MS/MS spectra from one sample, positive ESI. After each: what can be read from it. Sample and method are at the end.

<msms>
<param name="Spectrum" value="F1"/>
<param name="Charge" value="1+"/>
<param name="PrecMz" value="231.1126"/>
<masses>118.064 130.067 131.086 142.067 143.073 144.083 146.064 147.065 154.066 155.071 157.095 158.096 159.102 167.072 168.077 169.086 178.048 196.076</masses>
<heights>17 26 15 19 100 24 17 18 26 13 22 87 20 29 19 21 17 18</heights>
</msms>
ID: Ion formula C13H15N2O2+; adduct and structure open. (p = 0.99). Elutes at 2.2 min.
Peak formulas, by exact mass: 196.076 C13H10NO+ (loss of H2O + NH3); 158.096 C11H12N+ (loss of C2H3NO2); 154.066 C11H8N+ (loss of C2H7NO2); 144.083 C10H10N+ (loss of C3H5NO2); 142.067 C10H8N+ (loss of C3H7NO2); 131.086 C10H11+; 130.067 C9H8N+
Chance of each structure for C13H14N2O2 [M+H]+: Tetrahydroharman-3-carboxylic acid, CC1NC(C(=O)O)Cc2c1[nH]c1ccccc21 0.34; not listed 0.66

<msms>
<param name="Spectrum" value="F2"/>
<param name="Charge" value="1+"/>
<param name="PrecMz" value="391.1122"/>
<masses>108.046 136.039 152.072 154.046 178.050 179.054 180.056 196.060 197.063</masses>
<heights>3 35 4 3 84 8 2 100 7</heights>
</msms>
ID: Ion formula C18H19N2O8+; adduct and structure open. Likely class: Benzene and substituted derivatives. (p = 1.00). Elutes at 2.3 min.
Peak formulas, by exact mass: 196.060 C9H10NO4+; 178.050 C9H8NO3+; 136.039 C7H6NO2+

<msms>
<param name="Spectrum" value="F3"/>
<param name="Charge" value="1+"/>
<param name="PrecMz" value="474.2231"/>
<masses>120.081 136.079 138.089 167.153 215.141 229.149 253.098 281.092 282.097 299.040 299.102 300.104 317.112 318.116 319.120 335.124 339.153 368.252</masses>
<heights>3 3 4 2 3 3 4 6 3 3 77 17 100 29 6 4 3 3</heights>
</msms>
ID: Ion formula C24H32N3O7+; adduct and structure open. (p = 0.96). Elutes at 4.3 min.
Peak formulas, by exact mass: 335.124 C16H19N2O6+; 317.112 C16H17N2O5+; 299.102 C16H15N2O4+; 281.092 C16H13N2O3+; 138.089 C3H12N3O3+

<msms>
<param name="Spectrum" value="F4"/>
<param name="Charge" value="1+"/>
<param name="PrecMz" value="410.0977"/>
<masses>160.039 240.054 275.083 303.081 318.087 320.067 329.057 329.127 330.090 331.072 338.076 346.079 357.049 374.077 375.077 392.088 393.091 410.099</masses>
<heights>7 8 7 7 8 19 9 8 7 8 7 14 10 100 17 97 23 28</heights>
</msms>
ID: C20H16N3O7+; most likely C20H15N3O7 as [M+H]+. No structure assigned. (p = 0.92). Elutes at 4.3 min.
Peak formulas, by exact mass: 410.099 precursor; 392.088 C20H14N3O6+ (loss of H2O); 374.077 C20H12N3O5+ (loss of 2 H2O); 338.076 C17H12N3O5+ (loss of C3H4O2); 331.072 C19H11N2O4+ (loss of CH5NO3); 330.090 C19H12N3O3+ (loss of CH4O4); 320.067 C17H10N3O4+ (loss of C3H6O3); 318.087 C18H12N3O3+ (loss of C2H4O4); 303.081 C18H11N2O3+; 275.083 C17H11N2O2+; 160.039 C9H6NO2+

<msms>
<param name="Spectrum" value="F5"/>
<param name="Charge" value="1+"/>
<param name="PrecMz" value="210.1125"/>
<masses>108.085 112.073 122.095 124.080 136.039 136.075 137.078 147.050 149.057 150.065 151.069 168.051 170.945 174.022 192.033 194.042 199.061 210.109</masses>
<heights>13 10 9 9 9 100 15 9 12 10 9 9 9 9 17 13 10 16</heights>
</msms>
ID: Ion formula C11H16NO3+; adduct and structure open. (p = 0.96). Elutes at 4.7 min.
Peak formulas, by exact mass: 136.075 C8H10NO+ (loss of C3H6O2); 136.039 C7H6NO2+ (loss of C4H10O); 122.095 C8H12N+ (loss of C3H4O3)
Chance of each structure for C11H15NO3 [M+H]+: p-Lactophenetide, CCOc1ccc(NC(=O)C(C)O)cc1 0.25; not listed 0.75

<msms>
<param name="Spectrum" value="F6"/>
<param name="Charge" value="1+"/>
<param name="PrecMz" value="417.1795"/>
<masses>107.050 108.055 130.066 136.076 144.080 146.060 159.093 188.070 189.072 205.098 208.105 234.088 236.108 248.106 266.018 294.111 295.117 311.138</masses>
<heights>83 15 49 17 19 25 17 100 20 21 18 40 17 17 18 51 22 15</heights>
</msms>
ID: C25H25N2O4+; most likely C25H24N2O4 as [M+H]+. No structure assigned. (p = 0.92). Elutes at 5.0 min.
Peak formulas, by exact mass: 311.138 C18H19N2O3+; 294.111 C18H16NO3+; 236.108 C16H14NO+; 205.098 C11H13N2O2+; 188.070 C11H10NO2+; 159.093 C10H11N2+; 146.060 C9H8NO+; 144.080 C10H10N+; 136.076 C8H10NO+; 130.066 C9H8N+; 107.050 C7H7O+

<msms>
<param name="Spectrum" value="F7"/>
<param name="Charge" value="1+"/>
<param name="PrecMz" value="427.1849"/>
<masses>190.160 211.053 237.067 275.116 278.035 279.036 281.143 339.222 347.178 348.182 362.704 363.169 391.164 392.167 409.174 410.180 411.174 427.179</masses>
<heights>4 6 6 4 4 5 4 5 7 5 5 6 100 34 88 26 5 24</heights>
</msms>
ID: C23H27N2O6+; most likely C23H26N2O6 as [M+H]+. No structure assigned. (p = 0.90). Elutes at 6.3 min.
Peak formulas, by exact mass: 409.174 C23H25N2O5+ (loss of H2O); 391.164 C23H23N2O4+ (loss of 2 H2O); 347.178 C22H23N2O2+ (loss of CH4O4); 237.067 C14H9N2O2+; 190.160 C13H20N+

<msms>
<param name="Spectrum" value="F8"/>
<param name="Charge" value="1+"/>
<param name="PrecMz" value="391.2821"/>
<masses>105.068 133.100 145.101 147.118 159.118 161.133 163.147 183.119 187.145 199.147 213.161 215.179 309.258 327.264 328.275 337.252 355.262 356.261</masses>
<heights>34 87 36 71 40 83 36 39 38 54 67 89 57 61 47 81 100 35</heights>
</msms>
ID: Ion formula C24H39O4+; adduct and structure open. Likely class: Steroids and steroid derivatives. (p = 1.00). Elutes at 7.5 min.
Peak formulas, by exact mass: 355.262 C24H35O2+ (loss of 2 H2O); 337.252 C24H33O+ (loss of 3 H2O); 309.258 C23H33+ (loss of CH6O4); 215.179 C16H23+; 199.147 C15H19+; 183.119 C14H15+; 161.133 C12H17+; 159.118 C12H15+; 147.118 C11H15+; 145.101 C11H13+; 133.100 C10H13+
Chance of each structure for C24H38O4 [M+H]+: 12-Ketolithocholic acid, CC(CCC(=O)O)C1CCC2C3CCC4CC(O)CCC4(C)C3CC(=O)C12C 0.20; CC(CC(O)C(=O)O)C1CCC2C3CCC4CCCCC4(C)C3CC(=O)C12C 0.03; not listed 0.77

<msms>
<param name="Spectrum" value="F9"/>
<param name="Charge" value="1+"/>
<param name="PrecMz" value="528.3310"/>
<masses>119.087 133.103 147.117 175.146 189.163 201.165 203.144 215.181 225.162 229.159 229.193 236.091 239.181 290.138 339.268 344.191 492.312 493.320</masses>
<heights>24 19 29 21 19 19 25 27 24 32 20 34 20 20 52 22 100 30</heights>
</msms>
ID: C31H46NO6+; most likely C31H45NO6 as [M+H]+. No structure assigned. Likely class: Steroids and steroid derivatives. (p = 0.95). Elutes at 8.2 min.
Peak formulas, by exact mass: 492.312 C31H42NO4+ (loss of 2 H2O); 344.191 C20H26NO4+; 339.268 C24H35O+; 290.138 C16H20NO4+; 239.181 C18H23+; 236.091 C12H14NO4+; 229.159 C16H21O+; 215.181 C16H23+; 203.144 C14H19O+; 201.165 C15H21+; 189.163 C14H21+; 147.117 C11H15+; 133.103 C10H13+; 119.087 C9H11+
Chance of each structure for C31H45NO6 [M+H]+: CC(CCC(=O)Nc1ccc(O)c(C(=O)O)c1)C1CCC2C3CCC4CC(O)CCC4(C)C3CC(O)C12C (in silico) 0.18; CC(CCC(=O)Nc1ccc(O)c(C(=O)O)c1)C1CCC2C3C(O)CC4CC(O)CCC4(C)C3CCC12C 0.06; not listed 0.76

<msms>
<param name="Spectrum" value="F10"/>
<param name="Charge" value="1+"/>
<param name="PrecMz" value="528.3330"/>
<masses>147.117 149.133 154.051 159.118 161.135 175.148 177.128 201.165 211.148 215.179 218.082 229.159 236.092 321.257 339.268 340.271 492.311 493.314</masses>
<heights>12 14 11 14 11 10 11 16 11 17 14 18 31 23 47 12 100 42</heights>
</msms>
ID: C31H46NO6+; most likely C31H45NO6 as [M+H]+. No structure assigned. Likely class: Steroids and steroid derivatives. (p = 0.97). Elutes at 8.8 min.
Peak formulas, by exact mass: 492.311 C31H42NO4+ (loss of 2 H2O); 339.268 C24H35O+; 321.257 C24H33+; 236.092 C12H14NO4+; 229.159 C16H21O+; 218.082 C12H12NO3+; 215.179 C16H23+; 211.148 C16H19+; 201.165 C15H21+; 177.128 C12H17O+; 175.148 C13H19+; 161.135 C12H17+; 159.118 C12H15+; 154.051 C7H8NO3+; 149.133 C11H17+; 147.117 C11H15+
Chance of each structure for C31H45NO6 [M+H]+: CC(CCC(=O)Nc1ccc(O)c(C(=O)O)c1)C1CCC2C3CCC4CC(O)CCC4(C)C3CC(O)C12C (in silico) 0.18; CC(CCC(=O)Nc1ccc(O)c(C(=O)O)c1)C1CCC2C3C(O)CC4CC(O)CCC4(C)C3CCC12C 0.06; not listed 0.76

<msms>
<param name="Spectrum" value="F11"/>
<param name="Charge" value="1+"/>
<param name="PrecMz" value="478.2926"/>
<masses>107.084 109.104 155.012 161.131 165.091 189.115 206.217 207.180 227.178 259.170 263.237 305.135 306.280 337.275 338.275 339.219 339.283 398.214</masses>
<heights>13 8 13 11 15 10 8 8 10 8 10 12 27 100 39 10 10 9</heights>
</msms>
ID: Ion formula C23H45NO7P+; adduct and structure open. Likely class: Glycerophospholipids. (p = 0.94). Elutes at 8.8 min.
Peak formulas, by exact mass: 398.214 C20H33NO5P+ (loss of C3H12O2); 337.275 C21H37O3+; 306.280 C20H36NO+; 263.237 C18H31O+; 259.170 C17H23O2+; 165.091 C10H13O2+

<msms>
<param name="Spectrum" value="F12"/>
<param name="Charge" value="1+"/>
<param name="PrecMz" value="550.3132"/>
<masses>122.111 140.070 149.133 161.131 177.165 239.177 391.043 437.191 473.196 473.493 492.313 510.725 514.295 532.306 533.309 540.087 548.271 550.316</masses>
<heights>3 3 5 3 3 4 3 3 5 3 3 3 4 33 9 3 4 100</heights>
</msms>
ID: C31H45NNaO6+; most likely C31H45NO6 as [M+Na]+. No structure assigned. Likely class: Steroids and steroid derivatives. Another ion of the same compound would help confirm this. (p = 0.91). Elutes at 8.8 min.
Peak formulas, by exact mass: 550.316 precursor; 532.306 C31H43NNaO5+ (loss of H2O); 437.191 C24H30NaO6+; 177.165 C13H21+; 149.133 C11H17+

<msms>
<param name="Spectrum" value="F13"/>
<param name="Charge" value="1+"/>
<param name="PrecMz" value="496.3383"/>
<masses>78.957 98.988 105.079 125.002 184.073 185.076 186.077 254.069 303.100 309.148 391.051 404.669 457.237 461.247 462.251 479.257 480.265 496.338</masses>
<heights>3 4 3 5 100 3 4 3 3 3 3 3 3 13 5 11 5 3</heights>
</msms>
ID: Ion formula C24H51NO7P+; adduct and structure open. Likely class: Glycerophospholipids. (p = 0.96). Elutes at 9.0 min.
Peak formulas, by exact mass: 496.338 precursor; 184.073 C5H15NO4P+

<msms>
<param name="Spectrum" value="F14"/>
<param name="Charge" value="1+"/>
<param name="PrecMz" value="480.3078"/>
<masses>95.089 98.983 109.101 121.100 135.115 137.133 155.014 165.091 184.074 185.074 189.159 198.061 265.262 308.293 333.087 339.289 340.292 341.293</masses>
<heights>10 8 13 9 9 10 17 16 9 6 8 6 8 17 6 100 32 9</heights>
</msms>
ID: Ion formula C23H47NO7P+; adduct and structure open. Likely class: Glycerophospholipids. (p = 0.99). Elutes at 9.3 min.
Peak formulas, by exact mass: 339.289 C21H39O3+; 308.293 C20H38NO+; 184.074 C5H15NO4P+; 165.091 C10H13O2+; 137.133 C10H17+; 121.100 C9H13+; 109.101 C8H13+; 98.983 H4O4P+

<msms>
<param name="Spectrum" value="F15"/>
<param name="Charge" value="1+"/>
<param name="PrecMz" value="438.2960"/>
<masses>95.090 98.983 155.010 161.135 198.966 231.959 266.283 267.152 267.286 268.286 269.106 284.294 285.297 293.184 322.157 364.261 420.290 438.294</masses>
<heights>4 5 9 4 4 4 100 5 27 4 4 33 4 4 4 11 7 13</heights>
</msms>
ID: C21H45NO6P+; most likely C21H44NO6P as [M+H]+. No structure assigned. Likely class: Glycerophospholipids. (p = 0.93). Elutes at 9.3 min.
Peak formulas, by exact mass: 420.290 C21H43NO5P+ (loss of H2O); 364.261 C18H39NO4P+ (loss of C3H6O2); 284.294 C18H38NO+; 266.283 C18H36N+; 161.135 C12H17+; 155.010 C3H8O5P+; 98.983 H4O4P+

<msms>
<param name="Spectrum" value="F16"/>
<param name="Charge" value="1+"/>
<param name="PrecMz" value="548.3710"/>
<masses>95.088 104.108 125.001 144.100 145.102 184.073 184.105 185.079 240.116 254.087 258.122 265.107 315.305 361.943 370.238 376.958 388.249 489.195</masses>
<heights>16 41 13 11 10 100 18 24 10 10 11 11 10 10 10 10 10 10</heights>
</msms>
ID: Lipid: LPC 20:2 (C28H54NO7P, [M+H]+). The chain is known only by its carbons and double bonds. Elutes at 9.7 min.
Peak formulas, by exact mass: 388.249 C16H39NO7P+; 370.238 C16H37NO6P+; 315.305 C23H39+; 184.073 C5H15NO4P+; 145.102 C11H13+; 125.001 C2H6O4P+; 104.108 C5H14NO+; 95.088 C7H11+

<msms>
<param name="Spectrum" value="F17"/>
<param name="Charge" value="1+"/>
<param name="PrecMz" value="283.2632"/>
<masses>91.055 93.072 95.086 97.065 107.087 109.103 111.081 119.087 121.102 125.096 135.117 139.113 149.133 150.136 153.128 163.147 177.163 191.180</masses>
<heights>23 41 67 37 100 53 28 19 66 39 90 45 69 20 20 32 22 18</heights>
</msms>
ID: Tentative: FA 18:1 (C18H34O2, [M+H]+). Double-bond position and branching are not determined. (fatty acid). Elutes at 10.7 min.
Peak formulas, by exact mass: 153.128 C10H17O+; 149.133 C11H17+; 139.113 C9H15O+; 135.117 C10H15+; 125.096 C8H13O+; 121.102 C9H13+; 111.081 C7H11O+; 109.103 C8H13+; 107.087 C8H11+; 97.065 C6H9O+; 95.086 C7H11+; 91.055 C7H7+

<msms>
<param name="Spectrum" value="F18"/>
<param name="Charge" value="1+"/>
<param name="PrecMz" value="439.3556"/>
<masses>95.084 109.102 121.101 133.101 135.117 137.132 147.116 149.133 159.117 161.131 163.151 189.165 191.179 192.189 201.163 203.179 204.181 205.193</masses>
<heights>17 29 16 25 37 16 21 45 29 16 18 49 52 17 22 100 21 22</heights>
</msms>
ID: Ion formula C30H47O2+; adduct and structure open. Likely class: Prenol lipids. (p = 1.00). Elutes at 11.5 min.
Peak formulas, by exact mass: 203.179 C15H23+; 201.163 C15H21+; 191.179 C14H23+; 189.165 C14H21+; 159.117 C12H15+; 149.133 C11H17+; 147.116 C11H15+; 137.132 C10H17+; 135.117 C10H15+; 133.101 C10H13+; 121.101 C9H13+; 109.102 C8H13+

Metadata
Organism: Homo sapiens
Instrument: maXis
Study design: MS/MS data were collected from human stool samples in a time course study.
Run details: method: maXis instrument, MS/MS; material: stool
Title: Human Stool Study from Human Stool
Tags: Human, Time Course, Stool
MassIVE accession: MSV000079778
